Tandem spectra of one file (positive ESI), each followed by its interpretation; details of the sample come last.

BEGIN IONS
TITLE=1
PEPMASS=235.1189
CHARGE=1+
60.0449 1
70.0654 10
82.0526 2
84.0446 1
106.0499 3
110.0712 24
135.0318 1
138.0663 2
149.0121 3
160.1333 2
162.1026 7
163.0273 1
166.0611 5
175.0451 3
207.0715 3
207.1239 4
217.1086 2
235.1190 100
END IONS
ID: Composition C11H15N4O2+; not identified further. Likely class: Carboxylic acids and derivatives. RT 0.3 min.
Peaks:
- 235.1190: precursor
- 217.1086: C11H13N4O+ (H2O lost)
- 207.1239: C10H15N4O+ (CO lost)
- 166.0611: C7H8N3O2+ (C4H7N lost)
- 162.1026: C9H12N3+ (C2H3NO2 lost)
- 138.0663: C6H8N3O+ (C5H7NO lost)
- 110.0712: C5H8N3+ (C6H7NO2 lost)
- 84.0446: C4H6NO+ (C7H9N3O lost)
- 70.0654: C4H8N+ (C7H7N3O2 lost)
- 60.0449: C2H6NO+ (C9H9N3O lost)

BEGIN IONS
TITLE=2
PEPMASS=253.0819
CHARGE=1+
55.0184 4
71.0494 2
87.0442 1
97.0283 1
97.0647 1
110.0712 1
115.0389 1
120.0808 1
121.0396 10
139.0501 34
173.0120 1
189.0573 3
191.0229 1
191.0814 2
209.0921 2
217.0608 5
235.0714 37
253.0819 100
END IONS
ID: Best ion formula, uncertain: C11H13N2O5+. RT 0.4 min.
Peaks:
- 253.0819: precursor
- 235.0714: C11H11N2O4+ (H2O lost)
- 217.0608: C11H9N2O3+ (2 H2O lost)
- 209.0921: C10H13N2O3+ (CO2 lost)
- 191.0814: C10H11N2O2+ (CH2O3 lost)
- 139.0501: C6H7N2O2+ (C5H6O3 lost)
- 121.0396: C6H5N2O+ (C5H8O4 lost)
- 71.0494: C4H7O+ (C7H6N2O4 lost)
- 55.0184: C3H3O+ (C8H10N2O4 lost)

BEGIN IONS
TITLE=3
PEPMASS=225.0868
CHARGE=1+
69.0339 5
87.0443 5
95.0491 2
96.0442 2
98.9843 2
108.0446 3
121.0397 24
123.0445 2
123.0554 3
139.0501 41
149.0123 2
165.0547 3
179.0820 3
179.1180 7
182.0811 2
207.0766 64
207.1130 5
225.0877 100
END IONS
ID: Composition C10H13N2O4+; not identified further. RT 0.4 min.
Peaks:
- 225.0877: precursor
- 207.0766: C10H11N2O3+ (H2O lost)
- 179.0820: C9H11N2O2+ (CH2O2 lost)
- 165.0547: C9H9O3+ (CH4N2O lost)
- 139.0501: C6H7N2O2+ (C4H6O2 lost)
- 123.0554: C6H7N2O+ (C4H6O3 lost)
- 121.0397: C6H5N2O+ (C4H8O3 lost)
- 108.0446: C6H6NO+ (C4H7NO3 lost)
- 87.0443: C4H7O2+ (C6H6N2O2 lost)
- 69.0339: C4H5O+ (C6H8N2O3 lost)

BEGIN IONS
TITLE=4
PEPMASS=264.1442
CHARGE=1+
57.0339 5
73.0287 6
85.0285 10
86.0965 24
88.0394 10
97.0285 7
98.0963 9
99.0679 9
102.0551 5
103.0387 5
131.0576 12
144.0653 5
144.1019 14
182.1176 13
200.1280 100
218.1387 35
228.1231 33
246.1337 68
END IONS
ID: Ion C11H22NO6+, likely [M+H]+ of C11H21NO6; structure open. Likely class: Carboxylic acids and derivatives. RT 0.4 min.
Candidates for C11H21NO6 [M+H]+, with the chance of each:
- CC(C)CC(NCC(=O)C(O)C(O)CO)C(=O)O 19%
- CC(C)CC(NCC1(O)OCC(O)C1O)C(=O)O (in silico) 6%
- none of these 75%
Peaks:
- 246.1337: C11H20NO5+ (H2O lost)
- 228.1231: C11H18NO4+ (2 H2O lost)
- 218.1387: C10H20NO4+ (CH2O2 lost)
- 200.1280: C10H18NO3+ (CH2O2 + H2O lost)
- 182.1176: C10H16NO2+ (CH6O4 lost)
- 144.1019: C7H14NO2+ (C4H8O4 lost)
- 144.0653: C6H10NO3+ (C5H12O3 lost)
- 103.0387: C4H7O3+ (C7H15NO3 lost)
- 102.0551: C4H8NO2+ (C7H14O4 lost)
- 98.0963: C6H12N+ (C5H10O6 lost)
- 97.0285: C5H5O2+ (C6H17NO4 lost)
- 88.0394: C3H6NO2+ (C8H16O4 lost)
- 86.0965: C5H12N+ (C6H10O6 lost)
- 85.0285: C4H5O2+ (C7H17NO4 lost)
- 73.0287: C3H5O2+ (C8H17NO4 lost)
- 57.0339: C3H5O+

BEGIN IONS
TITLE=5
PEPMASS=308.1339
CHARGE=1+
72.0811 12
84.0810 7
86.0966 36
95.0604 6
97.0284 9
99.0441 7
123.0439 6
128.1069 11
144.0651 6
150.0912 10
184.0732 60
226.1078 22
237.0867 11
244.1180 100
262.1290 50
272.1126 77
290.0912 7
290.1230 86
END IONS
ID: C12H22NO8+ fits the precursor and fragments; [M+H]+ of C12H21NO8. Structure not assigned. RT 0.4 min.
Peaks:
- 290.1230: C12H20NO7+ (H2O lost)
- 272.1126: C12H18NO6+ (2 H2O lost)
- 262.1290: C11H20NO6+ (CH2O2 lost)
- 244.1180: C11H18NO5+ (CH2O2 + H2O lost)
- 226.1078: C11H16NO4+ (CH6O4 lost)
- 184.0732: C9H12O4+•
- 150.0912: C9H12NO+ (C3H10O7 lost)
- 144.0651: C6H10NO3+ (C6H12O5 lost)
- 128.1069: C7H14NO+ (C5H8O7 lost)
- 123.0439: C7H7O2+ (C5H15NO6 lost)
- 99.0441: C5H7O2+
- 97.0284: C5H5O2+
- 86.0966: C5H12N+
- 84.0810: C5H10N+
- 72.0811: C4H10N+

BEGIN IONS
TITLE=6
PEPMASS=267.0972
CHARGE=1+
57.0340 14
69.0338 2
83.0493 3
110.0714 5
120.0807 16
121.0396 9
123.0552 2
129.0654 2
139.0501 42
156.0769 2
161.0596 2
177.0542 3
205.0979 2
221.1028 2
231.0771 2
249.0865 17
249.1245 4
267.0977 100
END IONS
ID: Composition C12H15N2O5+; not identified further. RT 0.5 min.
Peaks:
- 267.0977: precursor
- 249.0865: C12H13N2O4+ (H2O lost)
- 231.0771: C12H11N2O3+ (2 H2O lost)
- 205.0979: C11H13N2O2+ (CH2O3 lost)
- 177.0542: C10H9O3+ (C2H6N2O2 lost)
- 139.0501: C6H7N2O2+ (C6H8O3 lost)
- 129.0654: C5H9N2O2+ (C7H6O3 lost)
- 123.0552: C6H7N2O+ (C6H8O4 lost)
- 121.0396: C6H5N2O+ (C6H10O4 lost)
- 120.0807: C8H10N+ (C4H5NO5 lost)
- 83.0493: C5H7O+ (C7H8N2O4 lost)
- 69.0338: C4H5O+ (C8H10N2O4 lost)
- 57.0340: C3H5O+

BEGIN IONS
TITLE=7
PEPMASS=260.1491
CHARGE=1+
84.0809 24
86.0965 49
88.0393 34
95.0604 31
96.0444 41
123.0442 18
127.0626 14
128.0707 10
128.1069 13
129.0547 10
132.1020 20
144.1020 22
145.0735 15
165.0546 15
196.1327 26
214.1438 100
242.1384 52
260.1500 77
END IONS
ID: Ion C12H22NO5+, likely [M+H]+ of C12H21NO5; structure open. Likely class: Carboxylic acids and derivatives. RT 0.5 min.
Peaks:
- 260.1500: precursor
- 242.1384: C12H20NO4+ (H2O lost)
- 214.1438: C11H20NO3+ (CH2O2 lost)
- 196.1327: C11H18NO2+ (CH2O2 + H2O lost)
- 165.0546: C9H9O3+ (C3H13NO2 lost)
- 144.1020: C7H14NO2+ (C5H8O3 lost)
- 132.1020: C6H14NO2+ (C6H8O3 lost)
- 129.0547: C6H9O3+ (C6H13NO2 lost)
- 128.1069: C7H14NO+ (C5H8O4 lost)
- 128.0707: C6H10NO2+ (C6H12O3 lost)
- 123.0442: C7H7O2+ (C5H15NO3 lost)
- 96.0444: C5H6NO+ (C7H16O4 lost)
- 88.0393: C3H6NO2+ (C9H16O3 lost)
- 86.0965: C5H12N+ (C7H10O5 lost)
- 84.0809: C5H10N+ (C7H12O5 lost)

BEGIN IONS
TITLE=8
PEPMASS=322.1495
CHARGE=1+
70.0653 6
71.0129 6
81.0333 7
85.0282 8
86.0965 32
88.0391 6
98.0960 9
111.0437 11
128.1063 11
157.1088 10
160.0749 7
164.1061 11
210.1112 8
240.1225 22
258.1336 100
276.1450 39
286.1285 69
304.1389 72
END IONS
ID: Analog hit: a known compound | CC(C)(C)C(N)C(=O)OCC(=O)C(O)C(O)C(O)CO | [M+H]+ | delta +27.9949 | +CO. So [M+H]+ of C13H23NO8. The link is tentative. RT 0.5 min.
Peaks:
- 304.1389: C13H22NO7+ (H2O lost)
- 286.1285: C13H20NO6+ (2 H2O lost)
- 276.1450: C12H22NO6+ (CH2O2 lost)
- 258.1336: C12H20NO5+ (CH2O2 + H2O lost)
- 240.1225: C12H18NO4+ (CH6O4 lost)
- 164.1061: C10H14NO+ (C3H10O7 lost)
- 128.1063: C7H14NO+ (C6H10O7 lost)
- 98.0960: C6H12N+
- 86.0965: C5H12N+
- 85.0282: C4H5O2+

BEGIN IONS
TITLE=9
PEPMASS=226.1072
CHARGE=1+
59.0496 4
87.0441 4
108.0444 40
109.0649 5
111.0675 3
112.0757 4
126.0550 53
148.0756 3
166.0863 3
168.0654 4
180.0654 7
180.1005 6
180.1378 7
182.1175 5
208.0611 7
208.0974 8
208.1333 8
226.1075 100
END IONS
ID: Ion C11H16NO4+, likely [M+H]+ of C11H15NO4; structure open. RT 0.5 min.
Peaks:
- 226.1075: precursor
- 208.0974: C11H14NO3+ (H2O lost)
- 182.1175: C10H16NO2+ (CO2 lost)
- 180.0654: C9H10NO3+ (C2H6O lost)
- 168.0654: C8H10NO3+ (C3H6O lost)
- 166.0863: C9H12NO2+ (C2H4O2 lost)
- 148.0756: C9H10NO+ (C2H6O3 lost)
- 126.0550: C6H8NO2+ (C5H8O2 lost)
- 112.0757: C6H10NO+ (C5H6O3 lost)
- 109.0649: C7H9O+ (C4H7NO3 lost)
- 108.0444: C6H6NO+ (C5H10O3 lost)
- 87.0441: C4H7O2+ (C7H9NO2 lost)
- 59.0496: C3H7O+ (C8H9NO3 lost)

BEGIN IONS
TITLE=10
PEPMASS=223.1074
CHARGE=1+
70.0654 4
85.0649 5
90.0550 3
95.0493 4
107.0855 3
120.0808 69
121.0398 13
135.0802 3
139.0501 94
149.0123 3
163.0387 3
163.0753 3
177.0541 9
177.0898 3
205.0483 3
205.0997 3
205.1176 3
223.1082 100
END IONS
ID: Ion C11H15N2O3+, likely [M+H]+ of C11H14N2O3; structure open. Likely class: Carboxylic acids and derivatives. RT 0.5 min.
Candidates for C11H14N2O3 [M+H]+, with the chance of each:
- Glycyl-phenylalanine, NCC(=O)NC(Cc1ccccc1)C(=O)O 25%
- 2-(pentanoylamino)pyridine-3-carboxylic acid, CCCCC(=O)Nc1ncccc1C(=O)O 3%
- none of these 72%
Peaks:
- 223.1082: precursor
- 177.0541: C10H9O3+ (CH6N2 lost)
- 139.0501: C6H7N2O2+ (C5H8O lost)
- 121.0398: C6H5N2O+ (C5H10O2 lost)
- 120.0808: C8H10N+ (C3H5NO3 lost)
- 85.0649: C5H9O+ (C6H6N2O2 lost)
- 70.0654: C4H8N+ (C7H7NO3 lost)

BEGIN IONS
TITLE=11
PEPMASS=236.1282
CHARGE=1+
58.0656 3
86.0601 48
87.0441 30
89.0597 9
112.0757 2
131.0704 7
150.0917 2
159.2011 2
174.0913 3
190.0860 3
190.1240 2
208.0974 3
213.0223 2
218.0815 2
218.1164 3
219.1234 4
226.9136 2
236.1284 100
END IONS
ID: Ion C13H18NO3+, likely [M+H]+ of C13H17NO3; structure open. Likely class: Carboxylic acids and derivatives. RT 0.6 min.
Peaks:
- 236.1284: precursor
- 208.0974: C11H14NO3+ (C2H4 lost)
- 190.0860: C11H12NO2+ (C2H6O lost)
- 174.0913: C11H12NO+ (C2H6O2 lost)
- 150.0917: C9H12NO+ (C4H6O2 lost)
- 131.0704: C6H11O3+ (C7H7N lost)
- 87.0441: C4H7O2+ (C9H11NO lost)
- 86.0601: C4H8NO+ (C9H10O2 lost)
- 58.0656: C3H8N+ (C10H10O3 lost)

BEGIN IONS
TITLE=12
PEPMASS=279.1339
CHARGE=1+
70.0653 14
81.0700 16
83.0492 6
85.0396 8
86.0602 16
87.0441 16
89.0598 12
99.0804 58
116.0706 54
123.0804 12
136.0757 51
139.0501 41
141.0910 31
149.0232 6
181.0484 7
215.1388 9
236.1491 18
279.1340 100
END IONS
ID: Ion C14H19N2O4+, likely [M+H]+ of C14H18N2O4; structure open. Likely class: Carboxylic acids and derivatives. RT 0.6 min.
Candidates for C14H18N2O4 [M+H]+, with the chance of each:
- tyrosyl-proline, NC(Cc1ccc(O)cc1)C(=O)N1CCCC1C(=O)O 20%
- none of these 80%
Peaks:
- 279.1340: precursor
- 149.0232: C8H5O3+ (C6H14N2O lost)
- 141.0910: C8H13O2+ (C6H6N2O2 lost)
- 139.0501: C6H7N2O2+ (C8H12O2 lost)
- 136.0757: C8H10NO+ (C6H9NO3 lost)
- 123.0804: C8H11O+ (C6H8N2O3 lost)
- 116.0706: C5H10NO2+ (C9H9NO2 lost)
- 99.0804: C6H11O+ (C8H8N2O3 lost)
- 87.0441: C4H7O2+ (C10H12N2O2 lost)
- 86.0602: C4H8NO+ (C10H11NO3 lost)
- 85.0396: C3H5N2O+ (C11H14O3 lost)
- 83.0492: C5H7O+ (C9H12N2O3 lost)
- 81.0700: C6H9+ (C8H10N2O4 lost)
- 70.0653: C4H8N+

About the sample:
Organism: Homo sapiens
Mass spectrometer: Q Exactive
Study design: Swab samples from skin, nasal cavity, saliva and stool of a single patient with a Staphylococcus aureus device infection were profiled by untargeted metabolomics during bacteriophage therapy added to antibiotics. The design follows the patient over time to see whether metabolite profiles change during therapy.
Time: day 16
Treatment: bacteriophage therapy with antibiotics
Clinical group: Staphylococcus aureus device infection
Method: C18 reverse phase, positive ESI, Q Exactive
Extract: ethanol-water (1:1)
Material: skin swab
Project: Bacteriophage
